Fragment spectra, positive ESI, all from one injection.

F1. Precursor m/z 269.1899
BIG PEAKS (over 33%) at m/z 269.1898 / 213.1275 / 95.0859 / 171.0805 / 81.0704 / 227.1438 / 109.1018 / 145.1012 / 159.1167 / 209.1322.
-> Composition C19H25O+; not identified further. Confidence 0.99. tR 8.8 min.
Peak formulas, by exact mass: 81.0704 = C6H9+ | 95.0859 = C7H11+ | 109.1018 = C8H13+ | 145.1012 = C11H13+ | 159.1167 = C12H15+ | 171.0805 = C12H11O+ loss of C7H14 | 209.1322 = C16H17+ loss of C3H8O | 213.1275 = C15H17O+ loss of C4H8 | 227.1438 = C16H19O+ loss of C3H6 | 269.1898 = precursor

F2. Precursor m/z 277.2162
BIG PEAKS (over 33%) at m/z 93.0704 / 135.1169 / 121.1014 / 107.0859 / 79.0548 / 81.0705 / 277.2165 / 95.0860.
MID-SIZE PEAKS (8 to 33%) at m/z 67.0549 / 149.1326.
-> Composition C18H29O2+; not identified further. Confidence 1.00. tR 9.0 min.
Peak formulas, by exact mass: 67.0549 = C5H7+ | 79.0548 = C6H7+ | 81.0705 = C6H9+ | 93.0704 = C7H9+ | 95.0860 = C7H11+ | 107.0859 = C8H11+ | 149.1326 = C11H17+ | 277.2165 = precursor

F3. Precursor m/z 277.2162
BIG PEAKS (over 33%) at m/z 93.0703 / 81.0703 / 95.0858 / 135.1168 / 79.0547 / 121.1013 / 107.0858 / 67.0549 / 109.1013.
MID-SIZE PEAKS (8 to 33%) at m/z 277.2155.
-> Composition C18H29O2+; not identified further. Confidence 1.00. tR 8.7 min.
Peak formulas, by exact mass: 67.0549 = C5H7+ | 79.0547 = C6H7+ | 81.0703 = C6H9+ | 93.0703 = C7H9+ | 95.0858 = C7H11+ | 107.0858 = C8H11+ | 109.1013 = C8H13+ | 277.2155 = precursor

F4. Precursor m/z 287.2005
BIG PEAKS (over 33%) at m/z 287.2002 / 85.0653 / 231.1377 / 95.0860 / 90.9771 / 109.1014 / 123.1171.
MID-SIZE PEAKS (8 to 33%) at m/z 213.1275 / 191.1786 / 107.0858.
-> Composition C19H27O2+; not identified further. Confidence 0.99. tR 8.7 min.
Peak formulas, by exact mass: 85.0653 = C5H9O+ | 95.0860 = C7H11+ | 107.0858 = C8H11+ | 109.1014 = C8H13+ | 123.1171 = C9H15+ | 213.1275 = C15H17O+ loss of C4H10O | 231.1377 = C15H19O2+ loss of C4H8 | 287.2002 = precursor

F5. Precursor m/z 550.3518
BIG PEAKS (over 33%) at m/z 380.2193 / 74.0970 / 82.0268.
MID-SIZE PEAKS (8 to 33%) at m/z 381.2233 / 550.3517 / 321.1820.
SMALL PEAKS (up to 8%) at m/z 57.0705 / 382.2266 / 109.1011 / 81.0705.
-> Unknown. tR 8.8 min.

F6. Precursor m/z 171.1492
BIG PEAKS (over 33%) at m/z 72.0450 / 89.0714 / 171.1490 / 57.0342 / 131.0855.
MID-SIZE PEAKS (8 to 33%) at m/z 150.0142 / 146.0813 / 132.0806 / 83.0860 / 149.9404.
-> C9H19N2O+; most likely C9H18N2O as [M+H]+. No structure assigned. Confidence 0.94. tR 8.7 min.
Peak formulas, by exact mass: 57.0342 = C3H5O+ | 72.0450 = C3H6NO+ loss of C6H13N | 83.0860 = C6H11+ loss of C3H8N2O | 89.0714 = C3H9N2O+ loss of C6H10 | 171.1490 = precursor

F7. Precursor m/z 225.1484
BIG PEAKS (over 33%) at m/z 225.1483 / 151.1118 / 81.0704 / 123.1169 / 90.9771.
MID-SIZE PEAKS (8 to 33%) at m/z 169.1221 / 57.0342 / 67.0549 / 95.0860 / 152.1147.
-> Composition C13H21O3+; not identified further. Confidence 0.99. tR 8.7 min.
Peak formulas, by exact mass: 57.0342 = C3H5O+ | 67.0549 = C5H7+ | 81.0704 = C6H9+ | 95.0860 = C7H11+ | 123.1169 = C9H15+ | 151.1118 = C10H15O+ loss of C3H6O2 | 169.1221 = C10H17O2+ loss of C3H4O | 225.1483 = precursor

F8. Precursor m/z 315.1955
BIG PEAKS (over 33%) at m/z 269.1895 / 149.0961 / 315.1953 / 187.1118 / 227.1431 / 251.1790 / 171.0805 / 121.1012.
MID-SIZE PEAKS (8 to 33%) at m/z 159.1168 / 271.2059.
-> Composition C20H27O3+; not identified further. Confidence 1.00. tR 9.0 min.
Peak formulas, by exact mass: 149.0961 = C10H13O+ | 159.1168 = C12H15+ | 171.0805 = C12H11O+ | 187.1118 = C13H15O+ | 227.1431 = C16H19O+ loss of C4H8O2 | 251.1790 = C19H23+ loss of CH2O2 + H2O | 269.1895 = C19H25O+ loss of CH2O2 | 271.2059 = C19H27O+ loss of CO2 | 315.1953 = precursor
Ranked candidates for C20H26O3 [M+H]+: CC(C)c1ccc2c(c1)C(=O)CC1C(C)(C(=O)O)CCCC21C 16% | 12-Oxograndiflorenic acid, C=C1CC23CCC4C(C)(C(=O)O)CCCC4(C)C2=CC(=O)C1C3 9% | not listed 75%

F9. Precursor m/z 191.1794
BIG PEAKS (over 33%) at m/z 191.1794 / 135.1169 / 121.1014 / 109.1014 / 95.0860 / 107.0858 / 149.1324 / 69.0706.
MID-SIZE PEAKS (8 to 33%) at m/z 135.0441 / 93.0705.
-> Composition C14H23+; not identified further. Confidence 1.00. tR 9.1 min.
Peak formulas, by exact mass: 69.0706 = C5H9+ | 93.0705 = C7H9+ loss of C7H14 | 95.0860 = C7H11+ loss of C7H12 | 107.0858 = C8H11+ loss of C6H12 | 109.1014 = C8H13+ loss of C6H10 | 149.1324 = C11H17+ loss of C3H6 | 191.1794 = precursor

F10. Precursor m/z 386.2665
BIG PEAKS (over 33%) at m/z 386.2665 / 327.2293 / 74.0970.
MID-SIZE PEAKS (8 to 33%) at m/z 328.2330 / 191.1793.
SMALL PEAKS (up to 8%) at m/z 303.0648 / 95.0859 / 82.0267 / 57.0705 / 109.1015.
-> Composition C22H37NNaO3+; not identified further. This ion alone may not settle the call. Confidence 0.97. tR 8.8 min.
Peak formulas, by exact mass: 57.0705 = C4H9+ | 74.0970 = C4H12N+ | 82.0267 = C2H5NNaO+ | 95.0859 = C7H11+ | 109.1015 = C8H13+ | 191.1793 = C14H23+ | 327.2293 = C20H32NaO2+ loss of C2H5NO | 386.2665 = precursor

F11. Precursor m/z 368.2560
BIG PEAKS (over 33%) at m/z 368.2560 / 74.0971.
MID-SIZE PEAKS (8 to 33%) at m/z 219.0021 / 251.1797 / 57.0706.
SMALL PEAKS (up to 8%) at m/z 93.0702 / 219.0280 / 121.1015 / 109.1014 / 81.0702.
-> Composition C22H35NNaO2+; not identified further. Class: Prenol lipids. This ion alone may not settle the call. Confidence 0.97. tR 8.7 min.
Peak formulas, by exact mass: 57.0706 = C4H9+ | 74.0971 = C4H12N+ | 81.0702 = C6H9+ | 93.0702 = C7H9+ | 109.1014 = C8H13+ | 251.1797 = C19H23+ | 368.2560 = precursor

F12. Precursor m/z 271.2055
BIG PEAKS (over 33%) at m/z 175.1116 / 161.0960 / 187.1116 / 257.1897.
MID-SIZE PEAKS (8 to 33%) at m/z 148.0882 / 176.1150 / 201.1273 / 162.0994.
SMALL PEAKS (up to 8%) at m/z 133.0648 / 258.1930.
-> Composition C19H27O+; not identified further. Confidence 1.00. tR 9.1 min.
Peak formulas, by exact mass: 133.0648 = C9H9O+ | 148.0882 = C10H12O+• | 161.0960 = C11H13O+ | 175.1116 = C12H15O+ loss of C7H12 | 187.1116 = C13H15O+ loss of C6H12 | 201.1273 = C14H17O+ loss of C5H10 | 257.1897 = C18H25O+ loss of CH2

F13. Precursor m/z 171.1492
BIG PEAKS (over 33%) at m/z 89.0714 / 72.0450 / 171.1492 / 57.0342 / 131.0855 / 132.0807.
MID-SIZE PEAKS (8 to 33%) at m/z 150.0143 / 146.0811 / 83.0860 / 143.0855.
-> C9H19N2O+; most likely C9H18N2O as [M+H]+. No structure assigned. Confidence 0.93. tR 9.0 min.
Peak formulas, by exact mass: 57.0342 = C3H5O+ | 72.0450 = C3H6NO+ loss of C6H13N | 83.0860 = C6H11+ loss of C3H8N2O | 89.0714 = C3H9N2O+ loss of C6H10 | 171.1492 = precursor

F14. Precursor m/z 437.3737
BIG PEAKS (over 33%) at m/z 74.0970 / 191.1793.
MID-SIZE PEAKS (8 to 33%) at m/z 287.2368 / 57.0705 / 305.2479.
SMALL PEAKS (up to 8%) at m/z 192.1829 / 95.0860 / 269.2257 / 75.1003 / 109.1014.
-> Composition C26H49N2O3+; not identified further. This ion alone may not settle the call. Confidence 0.92. tR 9.0 min.
Peak formulas, by exact mass: 57.0705 = C4H9+ | 74.0970 = C4H12N+ | 95.0860 = C7H11+ | 109.1014 = C8H13+ | 191.1793 = C14H23+ | 305.2479 = C20H33O2+

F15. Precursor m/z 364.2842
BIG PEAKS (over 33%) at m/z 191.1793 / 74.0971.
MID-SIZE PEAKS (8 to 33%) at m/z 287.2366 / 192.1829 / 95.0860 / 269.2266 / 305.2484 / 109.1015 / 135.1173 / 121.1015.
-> Composition C22H38NO3+; not identified further. Confidence 1.00. tR 8.8 min.
Peak formulas, by exact mass: 95.0860 = C7H11+ | 109.1015 = C8H13+ | 191.1793 = C14H23+ | 269.2266 = C20H29+ loss of C2H9NO3 | 287.2366 = C20H31O+ loss of C2H7NO2 | 305.2484 = C20H33O2+ loss of C2H5NO

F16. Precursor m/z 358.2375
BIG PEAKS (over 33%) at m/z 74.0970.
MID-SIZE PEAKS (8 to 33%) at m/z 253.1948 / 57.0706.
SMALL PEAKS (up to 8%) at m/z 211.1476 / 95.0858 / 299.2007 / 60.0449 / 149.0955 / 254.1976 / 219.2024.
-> Composition C22H32NO3+; not identified further. Confidence 0.96. tR 8.8 min.
Peak formulas, by exact mass: 57.0706 = C4H9+ | 60.0449 = C2H6NO+ | 74.0970 = C4H12N+ | 95.0858 = C7H11+ | 149.0955 = C10H13O+ | 211.1476 = C16H19+ | 253.1948 = C19H25+ | 299.2007 = C20H27O2+ loss of C2H5NO

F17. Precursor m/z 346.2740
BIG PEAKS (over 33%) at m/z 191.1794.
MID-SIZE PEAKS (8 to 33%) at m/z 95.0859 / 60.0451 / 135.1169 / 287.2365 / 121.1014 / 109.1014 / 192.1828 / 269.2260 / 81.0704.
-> Composition C22H36NO2+; not identified further. Class: Prenol lipids. Confidence 0.99. tR 8.8 min.
Peak formulas, by exact mass: 60.0451 = C2H6NO+ | 81.0704 = C6H9+ | 95.0859 = C7H11+ | 109.1014 = C8H13+ | 191.1794 = C14H23+ | 269.2260 = C20H29+ loss of C2H7NO2 | 287.2365 = C20H31O+ loss of C2H5NO

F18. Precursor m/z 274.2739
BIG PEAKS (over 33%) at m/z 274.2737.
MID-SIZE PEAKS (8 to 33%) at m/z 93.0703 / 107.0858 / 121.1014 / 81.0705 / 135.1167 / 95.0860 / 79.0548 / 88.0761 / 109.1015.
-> Composition C16H36NO2+; not identified further. Confidence 1.00. tR 8.8 min.
Peak formulas, by exact mass: 79.0548 = C6H7+ | 81.0705 = C6H9+ | 93.0703 = C7H9+ | 95.0860 = C7H11+ | 107.0858 = C8H11+ | 109.1015 = C8H13+ | 274.2737 = precursor

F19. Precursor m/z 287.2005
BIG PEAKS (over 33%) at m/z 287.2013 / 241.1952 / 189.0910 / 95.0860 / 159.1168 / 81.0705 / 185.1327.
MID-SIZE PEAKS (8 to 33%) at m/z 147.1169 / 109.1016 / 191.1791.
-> Composition C19H27O2+; not identified further. Confidence 1.00. tR 9.0 min.
Peak formulas, by exact mass: 81.0705 = C6H9+ | 95.0860 = C7H11+ | 109.1016 = C8H13+ | 147.1169 = C11H15+ | 159.1168 = C12H15+ | 185.1327 = C14H17+ | 189.0910 = C12H13O2+ loss of C7H14 | 191.1791 = C14H23+ loss of C5H4O2 | 241.1952 = C18H25+ loss of CH2O2 | 287.2013 = precursor

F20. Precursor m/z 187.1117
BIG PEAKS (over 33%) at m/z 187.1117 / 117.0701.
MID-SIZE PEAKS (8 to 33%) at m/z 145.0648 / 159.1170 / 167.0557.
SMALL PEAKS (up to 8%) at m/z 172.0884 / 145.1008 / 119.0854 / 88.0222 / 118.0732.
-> Best ion formula, uncertain: C13H15O+. Possibly formed in the source. Confidence 0.78. tR 8.8 min.
Peak formulas, by exact mass: 117.0701 = C9H9+ loss of C4H6O | 119.0854 = C9H11+ loss of C4H4O | 145.0648 = C10H9O+ loss of C3H6 | 145.1008 = C11H13+ loss of C2H2O | 159.1170 = C12H15+ loss of CO | 172.0884 = C12H12O+• | 187.1117 = precursor

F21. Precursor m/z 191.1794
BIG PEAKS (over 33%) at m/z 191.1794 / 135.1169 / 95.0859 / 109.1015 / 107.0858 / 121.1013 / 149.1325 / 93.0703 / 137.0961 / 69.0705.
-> Composition C14H23+; not identified further. Confidence 1.00. tR 8.8 min.
Peak formulas, by exact mass: 69.0705 = C5H9+ | 93.0703 = C7H9+ loss of C7H14 | 95.0859 = C7H11+ loss of C7H12 | 107.0858 = C8H11+ loss of C6H12 | 109.1015 = C8H13+ loss of C6H10 | 149.1325 = C11H17+ loss of C3H6 | 191.1794 = precursor

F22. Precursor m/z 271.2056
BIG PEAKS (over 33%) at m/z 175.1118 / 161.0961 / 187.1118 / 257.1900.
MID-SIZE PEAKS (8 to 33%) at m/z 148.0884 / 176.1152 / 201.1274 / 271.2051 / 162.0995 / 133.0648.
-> Composition C19H27O+; not identified further. Confidence 1.00. tR 9.0 min.
Peak formulas, by exact mass: 133.0648 = C9H9O+ | 148.0884 = C10H12O+• | 161.0961 = C11H13O+ | 175.1118 = C12H15O+ loss of C7H12 | 187.1118 = C13H15O+ loss of C6H12 | 201.1274 = C14H17O+ loss of C5H10 | 257.1900 = C18H25O+ loss of CH2 | 271.2051 = precursor

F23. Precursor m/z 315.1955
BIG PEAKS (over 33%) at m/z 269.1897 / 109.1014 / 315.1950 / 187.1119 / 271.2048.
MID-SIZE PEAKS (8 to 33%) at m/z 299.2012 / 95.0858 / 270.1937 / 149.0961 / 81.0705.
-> Composition C20H27O3+; not identified further. Confidence 1.00. tR 8.8 min.
Peak formulas, by exact mass: 81.0705 = C6H9+ | 95.0858 = C7H11+ | 109.1014 = C8H13+ | 149.0961 = C10H13O+ | 187.1119 = C13H15O+ | 269.1897 = C19H25O+ loss of CH2O2 | 315.1950 = precursor

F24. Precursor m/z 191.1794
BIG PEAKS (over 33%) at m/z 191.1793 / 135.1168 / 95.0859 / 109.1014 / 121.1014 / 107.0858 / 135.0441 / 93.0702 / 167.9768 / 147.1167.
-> Composition C14H23+; not identified further. Confidence 1.00. tR 8.9 min.
Peak formulas, by exact mass: 93.0702 = C7H9+ loss of C7H14 | 95.0859 = C7H11+ loss of C7H12 | 107.0858 = C8H11+ loss of C6H12 | 109.1014 = C8H13+ loss of C6H10 | 147.1167 = C11H15+ loss of C3H8 | 191.1793 = precursor

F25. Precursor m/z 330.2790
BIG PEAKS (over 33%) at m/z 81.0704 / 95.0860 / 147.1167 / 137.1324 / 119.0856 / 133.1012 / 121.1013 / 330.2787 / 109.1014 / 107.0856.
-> Composition C22H36NO+; not identified further. Confidence 0.97. tR 9.1 min.
Peak formulas, by exact mass: 81.0704 = C6H9+ | 95.0860 = C7H11+ | 107.0856 = C8H11+ | 109.1014 = C8H13+ | 119.0856 = C9H11+ | 137.1324 = C10H17+ | 147.1167 = C11H15+ | 330.2787 = precursor

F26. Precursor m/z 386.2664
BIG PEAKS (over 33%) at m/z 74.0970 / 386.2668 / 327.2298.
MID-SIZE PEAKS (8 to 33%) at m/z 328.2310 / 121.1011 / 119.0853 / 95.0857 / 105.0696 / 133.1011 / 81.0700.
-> Composition C22H37NNaO3+; not identified further. This ion alone may not settle the call. Confidence 0.92. tR 8.9 min.
Peak formulas, by exact mass: 74.0970 = C4H12N+ | 81.0700 = C6H9+ | 95.0857 = C7H11+ | 105.0696 = C8H9+ | 119.0853 = C9H11+ | 327.2298 = C20H32NaO2+ loss of C2H5NO | 386.2668 = precursor

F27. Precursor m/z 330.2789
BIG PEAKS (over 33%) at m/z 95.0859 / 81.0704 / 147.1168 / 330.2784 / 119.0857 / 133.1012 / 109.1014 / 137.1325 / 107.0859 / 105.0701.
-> Composition C22H36NO+; not identified further. Class: Prenol lipids. Confidence 0.97. tR 9.0 min.
Peak formulas, by exact mass: 81.0704 = C6H9+ | 95.0859 = C7H11+ | 105.0701 = C8H9+ | 107.0859 = C8H11+ | 109.1014 = C8H13+ | 119.0857 = C9H11+ | 137.1325 = C10H17+ | 147.1168 = C11H15+ | 330.2784 = precursor

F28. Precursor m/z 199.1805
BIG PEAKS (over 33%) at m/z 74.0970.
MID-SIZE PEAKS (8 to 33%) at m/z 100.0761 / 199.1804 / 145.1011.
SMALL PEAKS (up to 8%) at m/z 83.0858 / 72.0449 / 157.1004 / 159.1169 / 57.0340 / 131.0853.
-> C11H23N2O+; most likely C11H22N2O as [M+H]+. No structure assigned. Class: Organic carbonic acids and derivatives. Confidence 0.95. tR 8.8 min.
Peak formulas, by exact mass: 57.0340 = C3H5O+ | 72.0449 = C3H6NO+ | 74.0970 = C4H12N+ | 83.0858 = C6H11+ | 100.0761 = C5H10NO+ loss of C6H13N | 199.1804 = precursor
Ranked candidates for C11H22N2O [M+H]+: 3-cyclohexyl-1,1-diethylurea, CCN(CC)C(=O)NC1CCCCC1 45% | not listed 55%

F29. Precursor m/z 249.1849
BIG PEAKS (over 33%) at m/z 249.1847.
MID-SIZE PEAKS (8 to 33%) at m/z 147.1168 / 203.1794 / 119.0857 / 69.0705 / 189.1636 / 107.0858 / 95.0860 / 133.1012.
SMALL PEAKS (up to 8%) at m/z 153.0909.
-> Composition C16H25O2+; not identified further. Confidence 1.00. tR 8.9 min.
Peak formulas, by exact mass: 69.0705 = C5H9+ | 95.0860 = C7H11+ | 107.0858 = C8H11+ | 119.0857 = C9H11+ | 147.1168 = C11H15+ | 153.0909 = C9H13O2+ loss of C7H12 | 189.1636 = C14H21+ loss of C2H4O2 | 203.1794 = C15H23+ loss of CH2O2 | 249.1847 = precursor

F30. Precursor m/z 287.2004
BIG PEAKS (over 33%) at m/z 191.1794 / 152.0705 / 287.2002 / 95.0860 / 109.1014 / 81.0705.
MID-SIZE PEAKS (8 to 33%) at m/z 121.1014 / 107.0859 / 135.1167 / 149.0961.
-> Composition C19H27O2+; not identified further. Confidence 1.00. tR 9.1 min.
Peak formulas, by exact mass: 81.0705 = C6H9+ | 95.0860 = C7H11+ | 107.0859 = C8H11+ | 109.1014 = C8H13+ | 149.0961 = C10H13O+ | 191.1794 = C14H23+ loss of C5H4O2 | 287.2002 = precursor

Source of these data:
Source given for the study: environmental samples
Acquired on: Q Exactive HF
Preparation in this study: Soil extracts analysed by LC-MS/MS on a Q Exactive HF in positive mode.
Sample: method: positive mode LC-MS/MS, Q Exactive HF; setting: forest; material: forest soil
Title: Tuebingen Forest Soil Meta-Metabolome
